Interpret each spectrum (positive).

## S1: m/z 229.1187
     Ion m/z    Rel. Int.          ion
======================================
     84.0446          666    C4H6NO+
     84.0811           66    C5H10N+
     86.0966           85    C5H12N+
    100.0758           75   C5H10NO+
    118.0863          495  C5H12NO2+
    126.0915           82   C7H12NO+
    128.0709          100  C6H10NO2+
    138.0911           95 C8H12NO+ loss of C2H5NO3
    140.0708           66 C7H10NO2+ loss of C3H7NO2
    169.0969           89 C8H13N2O2+ loss of C2H4O2
    183.1128         1000 C9H15N2O2+ loss of CH2O2
    197.0921           76 C9H13N2O3+ loss of CH4O
    211.1077          158 C10H15N2O3+ loss of H2O
    229.1189          852 C10H17N2O4+ precursor
Result: Composition C10H17N2O4+; not identified further. Class: Carboxylic acids and derivatives. RT 60 s.

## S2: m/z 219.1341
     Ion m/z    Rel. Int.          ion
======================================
     86.0965          654    C5H12N+
     87.0554           63   C3H7N2O+
    128.1070           38
    132.1019         1000 C6H14NO2+ loss of C3H5NO2
    173.1285          592 C8H17N2O2+ loss of CH2O2
    174.0545           21
    191.0535           62
    201.0655           31
    201.1025           27
    201.1235          114 C9H17N2O3+ loss of H2O
    219.1337          156 C9H19N2O4+ precursor
Result: [M+H]+ of Serylleucine (C9H18N2O4); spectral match. CC(C)CC(NC(=O)C(N)CO)C(=O)O No standard was run, so an isomer is possible. Belongs to Organic acids and derivatives / Carboxylic acids and derivatives. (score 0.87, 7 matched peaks). RT 119 s.

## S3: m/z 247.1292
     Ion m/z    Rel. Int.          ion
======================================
     84.0446          410    C4H6NO+
     86.0966         1000    C5H12N+
    100.0757           50   C5H10NO+
    102.0550          106   C4H8NO2+
    118.0863          523  C5H12NO2+
    126.0550           45   C6H8NO2+
    138.0914           47   C8H12NO+
    148.0605           38
    155.1180           42 C8H15N2O+ loss of C2H4O4
    183.1129          900 C9H15N2O2+ loss of CH2O2 + H2O
    184.0968           58 C9H14NO3+ loss of CH5NO2
    211.1076           79 C10H15N2O3+ loss of 2 H2O
    229.1184          496 C10H17N2O4+ loss of H2O
    230.1024           52 C10H16NO5+ loss of NH3
Result: Ion C10H19N2O5+, likely [M+H]+ of C10H18N2O5; structure open. Class: Carboxylic acids and derivatives. RT 62 s.
Chance of each structure for C10H18N2O5 [M+H]+: Ile-Asp, CCC(C)C(N)C(=O)NC(CC(=O)O)C(=O)O: 14%; Leu-Asp, CC(C)CC(N)C(=O)NC(CC(=O)O)C(=O)O: 12%; Asp-Ile, CCC(C)C(NC(=O)C(N)CC(=O)O)C(=O)O: 3%; something else: 71%

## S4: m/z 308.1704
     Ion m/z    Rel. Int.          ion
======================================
     75.0443          396    C3H7O2+
     86.0601           83    C4H8NO+
     89.0598           77    C4H9O2+
     97.0648          214     C6H9O+
     99.0441         1000    C5H7O2+
    101.0598          165    C5H9O2+
    113.0597          140    C6H9O2+
    125.0596          122    C7H9O2+
    132.0655          249  C5H10NO3+
    145.0859          172
    157.0863          136   C8H13O3+
    189.1129           75   C9H17O4+
    200.0916          142
    290.1095           79
Result: Tentative composition C13H26NO7+. RT 73 s.

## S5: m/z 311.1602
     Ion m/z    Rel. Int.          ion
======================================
     86.0965          684    C5H12N+
    120.0806           73    C8H10N+
    126.0547           67   C6H8NO2+
    136.0757          122   C8H10NO+
    137.0457           81
    166.0861           54  C9H12NO2+
    182.0804           78  C9H12NO3+
    198.0758          101  C9H12NO4+
    247.1078           95 C13H15N2O3+ loss of C2H8O2
    275.1019           56
    283.1220           59
    293.1134          169
    293.1535           93
    311.1616         1000 C15H23N2O5+ precursor
Result: Ion C15H23N2O5+, likely [M+H]+ of C15H22N2O5; structure open. Class: Carboxylic acids and derivatives. RT 92 s.
Chance of each structure for C15H22N2O5 [M+H]+: CC(C)CC(N)C(=O)NC(Cc1ccc(O)c(O)c1)C(=O)O: 12%; CCC(C)C(N)C(=O)NC(Cc1ccc(O)c(O)c1)C(=O)O (in silico): 5%; something else: 83%

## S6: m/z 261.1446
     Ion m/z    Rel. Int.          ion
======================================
     84.0445          739    C4H6NO+
     86.0965          837    C5H12N+
     98.0601          242    C5H8NO+
    100.0757          238   C5H10NO+
    118.0863         1000  C5H12NO2+
    129.0658          211  C5H9N2O2+
    132.1019          309  C6H14NO2+
    144.0655          326  C6H10NO3+
    172.0428          265
    183.1128          206 C9H15N2O2+ loss of C2H6O3
    184.0969          199 C9H14NO3+ loss of C2H7NO2
    197.1285          982 C10H17N2O2+ loss of CH2O2 + H2O
    243.1340          817 C11H19N2O4+ loss of H2O
    244.1178          274 C11H18NO5+ loss of NH3
Result: Ion C11H21N2O5+, likely [M+H]+ of C11H20N2O5; structure open. Class: Carboxylic acids and derivatives. RT 108 s.

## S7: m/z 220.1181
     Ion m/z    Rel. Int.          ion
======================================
     85.0649           86     C5H9O+
     86.0965          167    C5H12N+
     87.0998          121
     90.0550         1000   C3H8NO2+
     98.0236           85   C4H4NO2+
    116.0342          179   C4H6NO3+
    124.0758          154 C7H10NO+ loss of C2H8O4
    132.1019          128
    133.1054          185
    156.1020          222 C8H14NO2+ loss of CH2O2 + H2O
    174.1317          185
    184.0968          311 C9H14NO3+ loss of 2 H2O
    202.1073          391 C9H16NO4+ loss of H2O
    220.1150          391
Result: Tentative: pantothenic acid (C9H17NO5, [M+H]+), CC(C)(CO)C(O)C(=O)NCCC(=O)O, or a close isomer. Belongs to Organic oxygen compounds > Organooxygen compounds. RT 103 s.

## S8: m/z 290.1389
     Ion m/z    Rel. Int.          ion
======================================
     85.0285           17    C4H5O2+
     86.0966           41    C5H12N+
    126.0551           26   C6H8NO2+
    138.0550          101   C7H8NO2+
    144.0657           22  C6H10NO3+
    168.0657           22  C8H10NO3+
    173.1285           22
    230.1377           29
    244.1312           19
    246.1223           29
    246.1497           21 C15H20NO2+ loss of CO2
    272.1003           41
    272.1294           36
    290.1389         1000 C16H20NO4+ precursor
Result: Composition C16H20NO4+; not identified further. RT 127 s.

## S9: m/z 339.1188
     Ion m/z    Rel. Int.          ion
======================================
    120.0808           40    C8H10N+
    229.0973           51 C13H13N2O2+
    231.1131           49 C13H15N2O2+
    243.0767           31 C13H11N2O3+ loss of C2H8O4
    247.1073           51 C13H15N2O3+ loss of C2H4O4
    257.0922           93 C14H13N2O3+ loss of CH6O4
    259.1082           79 C14H15N2O3+ loss of CH4O4
    275.1026          190 C14H15N2O4+ loss of CH2O2 + H2O
    277.1186           62 C14H17N2O4+ loss of CH2O3
    293.1132           80 C14H17N2O5+ loss of CH2O2
    303.0982          120 C15H15N2O5+ loss of 2 H2O
    321.1085          604 C15H17N2O6+ loss of H2O
    321.1460           63
    339.1188         1000 C15H19N2O7+ precursor
Result: Ion C15H19N2O7+, likely [M+H]+ of C15H18N2O7; structure open. RT 98 s.

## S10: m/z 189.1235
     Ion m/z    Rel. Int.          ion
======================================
     86.0965         1000    C5H12N+
    125.0597           42 C7H9O2+ loss of CH8N2O
    132.1019          691 C6H14NO2+ loss of C2H3NO
    143.1179          443 C7H15N2O+ loss of CH2O2
    153.0546           23
    171.0667           26
    189.1234           41 C8H17N2O3+ precursor
Result: Ion C8H17N2O3+, likely [M+H]+ of C8H16N2O3; structure open. Class: Carboxylic acids and derivatives. RT 131 s.
Chance of each structure for C8H16N2O3 [M+H]+: Gly-Ile, CCC(C)C(NC(=O)CN)C(=O)O: 15%; Gly-Leu, CC(C)CC(NC(=O)CN)C(=O)O: 12%; something else: 73%

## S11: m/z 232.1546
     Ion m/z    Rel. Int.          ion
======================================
     85.0285         1000    C4H5O2+
    110.0601           20
    140.0705           40
    144.1019           36
    148.0522           44
    154.0863           28
    168.1018           23
    172.0970           23
    173.0809          225 C8H13O4+ loss of C3H9N
    197.0804           27
    232.1543          446 C11H22NO4+ precursor
Result: Fragments are those of a acylcarnitine. Mass fits CAR 4:0, C11H21NO4, as [M+H]+. RT 111 s.

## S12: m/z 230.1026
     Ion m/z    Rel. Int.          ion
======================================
     84.0809          107    C5H10N+
     85.0286          151    C4H5O2+
     86.0966          917    C5H12N+
    100.0757           86   C5H10NO+
    130.0501          123   C5H8NO3+
    142.0500         1000 C6H8NO3+ loss of C4H8O2
    152.0707           85 C8H10NO2+ loss of C2H6O3
    166.0862           93 C9H12NO2+ loss of CH2O2 + H2O
    170.1176          277
    184.0968          516 C9H14NO3+ loss of CH2O2
    185.1649          432
    212.0918          693 C10H14NO4+ loss of H2O
    212.1284           92
    230.1007          518 C10H16NO5+ precursor
Result: Composition C10H16NO5+; not identified further. RT 67 s.

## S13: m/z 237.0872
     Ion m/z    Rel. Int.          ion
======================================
    146.0600         1000 C9H8NO+ loss of C2H5NO3
    191.0815           25
    219.0772           34
    219.1131           20
    237.0873          121 C11H13N2O4+ precursor
Result: Composition C11H13N2O4+; not identified further. RT 66 s.
Chance of each structure for C11H12N2O4 [M+H]+: 3-(3-hydroxy-2-oxo-2,3-dihydro-1H-indol-3-yl)-alanine, NC(CC1(O)C(=O)Nc2ccccc21)C(=O)O: 34%; O=C(O)C(Cc1c[nH]c2ccc(O)cc12)NO: 6%; Formylkynurenine, NC(CC(=O)c1ccccc1NC=O)C(=O)O: 4%; something else: 56%

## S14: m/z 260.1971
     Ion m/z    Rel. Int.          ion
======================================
     84.0809         1000    C5H10N+
     86.0965          329    C5H12N+
    116.0706           62  C5H10NO2+
    129.1022          266  C6H13N2O+
    130.0863           62  C6H12NO2+
    144.0655           78  C6H10NO3+
    147.1126          121 C6H15N2O2+
    157.1336          152  C8H17N2O+
    161.0922           80 C6H13N2O3+ loss of C6H13N
    168.0652          106
    181.0732          235
    242.1193           61
    243.1702          170 C12H23N2O3+ loss of NH3
    260.1965          317 C12H26N3O3+ precursor
Result: Ion C12H26N3O3+, likely [M+H]+ of C12H25N3O3; structure open. Class: Carboxylic acids and derivatives. RT 85 s.
Chance of each structure for C12H25N3O3 [M+H]+: H-Lys-Leu-OH, CC(C)CC(NC(=O)C(N)CCCCN)C(=O)O: 15%; Lysyl-Isoleucine, CCC(C)C(NC(=O)C(N)CCCCN)C(=O)O: 6%; something else: 79%

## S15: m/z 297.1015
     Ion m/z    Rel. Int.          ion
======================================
     81.0448           42    C4H5N2+
     84.0809           25
    122.0712         1000    C6H8N3+
    123.0791           25
    148.0427           24
    150.0659           25
    165.1022          102  C9H13N2O+
    188.1183           52  C11H14N3+
    205.1449           40 C11H17N4+ loss of CO3S
    233.1409           26
    251.1002           26
    269.1066          159 C11H17N4O2S+ loss of CO
    279.0939           27
    297.1022          733 C12H17N4O3S+ precursor
Result: Composition C12H17N4O3S+; not identified further. Class: Diazines. RT 75 s.

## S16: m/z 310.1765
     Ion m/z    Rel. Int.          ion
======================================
     84.0810           96    C5H10N+
     86.0965           82    C5H12N+
     98.0602          177    C5H8NO+
    116.0707          217  C5H10NO2+
    126.0550          217   C6H8NO2+
    132.1019           67  C6H14NO2+
    136.0756           68   C8H10NO+
    158.0812           68  C7H12NO3+
    167.1177           54  C9H15N2O+
    195.1128          137 C10H15N2O2+
    213.1235         1000 C10H17N2O3+ loss of C5H7NO
    264.0661           79
    293.1154           41
    310.1750          739 C15H24N3O4+ precursor
Result: Ion C15H24N3O4+, likely [M+H]+ of C15H23N3O4; structure open. RT 64 s.
Chance of each structure for C15H23N3O4 [M+H]+: Pro-Pro-Pro, O=C(O)C1CCCN1C(=O)C1CCCN1C(=O)C1CCCN1: 47%; something else: 53%

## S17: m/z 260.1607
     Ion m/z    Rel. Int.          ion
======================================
     83.0605          358    C4H7N2+
     84.0445          346    C4H6NO+
     86.0965          602    C5H12N+
    101.0710           77   C4H9N2O+
    129.0658          100  C5H9N2O2+
    132.1019          377  C6H14NO2+
    143.1178           94  C7H15N2O+
    147.0764           82 C5H11N2O3+
    196.1446          151 C10H18N3O+ loss of CH2O2 + H2O
    197.1284          562 C10H17N2O2+ loss of CH5NO2
    213.9860           78
    225.1253           41
    242.1501         1000 C11H20N3O3+ loss of H2O
    243.1341          431 C11H19N2O4+ loss of NH3
Result: Ion C11H22N3O4+, likely [M+H]+ of C11H21N3O4; structure open. Class: Carboxylic acids and derivatives. RT 117 s.
Chance of each structure for C11H21N3O4 [M+H]+: Gln-Ile, CCC(C)C(NC(=O)C(N)CCC(N)=O)C(=O)O: 10%; Gln-Leu, CC(C)CC(NC(=O)C(N)CCC(N)=O)C(=O)O: 6%; something else: 84%

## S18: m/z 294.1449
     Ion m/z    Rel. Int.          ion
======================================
     84.0445           91    C4H6NO+
     84.0809          136    C5H10N+
     86.0601           48
    120.0808         1000    C8H10N+
    130.0499          458   C5H8NO3+
    136.0616           48
    147.0764          715 C5H11N2O3+
    161.0959           59
    165.1022           69  C9H13N2O+
    203.1063           61
    221.1176          137
    249.1243           60
    276.1282           72
    277.1188          150 C14H17N2O4+ loss of NH3
Result: [M+H]+ of C14H19N3O4. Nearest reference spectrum Phe-Gln, NC(=O)CCC(NC(=O)C(N)Cc1ccccc1)C(=O)O; the fit is partial, so an isomer is as likely. Compound class: Organic acids and derivatives / Carboxylic acids and derivatives. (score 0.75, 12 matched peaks). RT 93 s.

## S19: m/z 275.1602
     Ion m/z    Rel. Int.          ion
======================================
     84.0446           73    C4H6NO+
     84.0811           30
     86.0966         1000    C5H12N+
    111.0440           21
    116.0707          184  C5H10NO2+
    130.0499          125   C5H8NO3+
    145.0498           37
    162.0762          782  C6H12NO4+
    229.0977           41
    229.1549           29
    231.1112           47
    243.0835           37
    257.0922          107
    257.1260           29
Result: Ion C12H23N2O5+, likely [M+H]+ of C12H22N2O5; structure open. Class: Carboxylic acids and derivatives. RT 135 s.

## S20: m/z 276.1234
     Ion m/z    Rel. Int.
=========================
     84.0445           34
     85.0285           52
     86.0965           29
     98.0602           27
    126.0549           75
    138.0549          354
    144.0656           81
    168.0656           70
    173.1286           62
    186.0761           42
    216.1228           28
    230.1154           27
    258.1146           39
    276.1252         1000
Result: Unassigned. RT 98 s.

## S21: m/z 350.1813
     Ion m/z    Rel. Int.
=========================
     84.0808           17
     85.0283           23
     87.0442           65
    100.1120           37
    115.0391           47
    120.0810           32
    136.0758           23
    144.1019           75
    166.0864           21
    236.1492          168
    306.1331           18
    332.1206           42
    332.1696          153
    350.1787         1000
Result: Not annotated. RT 95 s.

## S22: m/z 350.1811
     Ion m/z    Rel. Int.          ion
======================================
     85.0286           17    C4H5O2+
     86.0965           11    C5H12N+
     87.0441           61    C4H7O2+
    100.1121           29    C6H14N+
    115.0389           46    C5H7O3+
    144.1019           76  C7H14NO2+
    162.1124           11  C7H16NO3+
    189.0771           15
    236.1495          180 C10H22NO5+
    304.1222            9
    332.1217           16
    332.1713          155 C15H26NO7+ loss of H2O
    333.1099           12
    350.1826         1000 C15H28NO8+ precursor
Result: Tentative composition C15H28NO8+. RT 108 s.

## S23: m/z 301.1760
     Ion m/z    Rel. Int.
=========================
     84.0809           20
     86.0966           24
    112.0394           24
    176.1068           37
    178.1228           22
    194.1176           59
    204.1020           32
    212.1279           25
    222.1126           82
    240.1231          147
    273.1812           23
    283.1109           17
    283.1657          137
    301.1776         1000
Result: No annotation. RT 134 s.

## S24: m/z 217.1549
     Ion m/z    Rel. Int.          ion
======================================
     86.0965           84    C5H12N+
     95.0492           75     C6H7O+
     97.0646           77     C6H9O+
    100.0757          205   C5H10NO+
    111.0442           68    C6H7O2+
    116.0706           75  C5H10NO2+
    118.0862          863 C5H12NO2+ loss of C5H9NO
    125.0596           73 C7H9O2+ loss of C3H12N2O
    153.0549           67
    158.0811          105 C7H12NO3+ loss of C3H9N
    171.1492          434 C9H19N2O+ loss of CH2O2
    198.9796           67
    199.1086           83
    217.1546         1000 C10H21N2O3+ precursor
Result: Ion C10H21N2O3+, likely [M+H]+ of C10H20N2O3; structure open. Class: Carboxylic acids and derivatives. RT 84 s.

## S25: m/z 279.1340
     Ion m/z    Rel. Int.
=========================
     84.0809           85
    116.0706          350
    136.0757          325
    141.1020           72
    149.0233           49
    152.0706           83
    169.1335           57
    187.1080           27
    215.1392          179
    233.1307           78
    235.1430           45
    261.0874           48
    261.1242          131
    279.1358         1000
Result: Unassigned. RT 121 s.

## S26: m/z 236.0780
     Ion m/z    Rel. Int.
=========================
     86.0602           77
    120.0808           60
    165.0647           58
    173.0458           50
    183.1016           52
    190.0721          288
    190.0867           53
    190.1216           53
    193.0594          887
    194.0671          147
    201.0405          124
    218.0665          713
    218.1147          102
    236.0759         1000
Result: No annotation. RT 121 s.

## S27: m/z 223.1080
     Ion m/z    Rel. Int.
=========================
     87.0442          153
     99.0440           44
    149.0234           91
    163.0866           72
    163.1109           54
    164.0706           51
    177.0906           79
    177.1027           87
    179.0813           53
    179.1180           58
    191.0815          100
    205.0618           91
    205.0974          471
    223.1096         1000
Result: Unknown. RT 99 s.

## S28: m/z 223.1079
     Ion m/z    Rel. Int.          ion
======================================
    107.0855           34     C8H11+
    149.0234           76 C8H5O3+ loss of C3H10N2
    163.0868           60 C9H11N2O+ loss of C2H4O2
    163.1116           66
    177.0676           36
    177.0903           38
    177.1031          115 C10H13N2O+ loss of CH2O2
    179.0812           55 C9H11N2O2+ loss of C2H4O
    191.0816           80 C10H11N2O2+ loss of CH4O
    195.0774           30 C9H11N2O3+ loss of C2H4
    205.0622           63
    205.0975          306 C11H13N2O2+ loss of H2O
    205.1219           37
    223.1084         1000 C11H15N2O3+ precursor
Result: Composition C11H15N2O3+; not identified further. RT 86 s.

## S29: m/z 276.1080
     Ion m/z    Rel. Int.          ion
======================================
     84.0445           57    C4H6NO+
     85.0286           26
     86.0965           25
     96.0444           59    C5H6NO+
     98.0600           67    C5H8NO+
    102.0550           30
    109.0284           29
    126.0549          181   C6H8NO2+
    138.0549         1000   C7H8NO2+
    144.0655          220  C6H10NO3+
    168.0655          172  C8H10NO3+
    173.1286           44
    186.0762          124 C8H12NO4+ loss of C3H6O3
    216.1230          105
Result: Composition C11H18NO7+; not identified further. Class: Organooxygen compounds. RT 89 s.

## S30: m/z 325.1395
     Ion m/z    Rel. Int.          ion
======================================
     84.0809           33    C5H10N+
     86.0965           36    C5H12N+
    136.0758          128   C8H10NO+
    162.0762           52  C6H12NO4+
    261.1244           33
    263.1399           36 C14H19N2O3+ loss of CH2O3
    265.1187           31 C13H17N2O4+ loss of C2H4O2
    279.1348           54 C14H19N2O4+ loss of CH2O2
    289.1181          140 C15H17N2O4+ loss of 2 H2O
    293.1135           63 C14H17N2O5+ loss of CH4O
    307.0916           55
    307.1295          304 C15H19N2O5+ loss of H2O
    307.1673           37
    325.1404         1000 C15H21N2O6+ precursor
Result: Ion C15H21N2O6+, likely [M+H]+ of C15H20N2O6; structure open. RT 128 s.

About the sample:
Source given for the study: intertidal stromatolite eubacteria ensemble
Instrument: Q Exactive
Site: S7
Setting: stromatolite barrage pool
Material: pool water (dissolved organic matter)
Method: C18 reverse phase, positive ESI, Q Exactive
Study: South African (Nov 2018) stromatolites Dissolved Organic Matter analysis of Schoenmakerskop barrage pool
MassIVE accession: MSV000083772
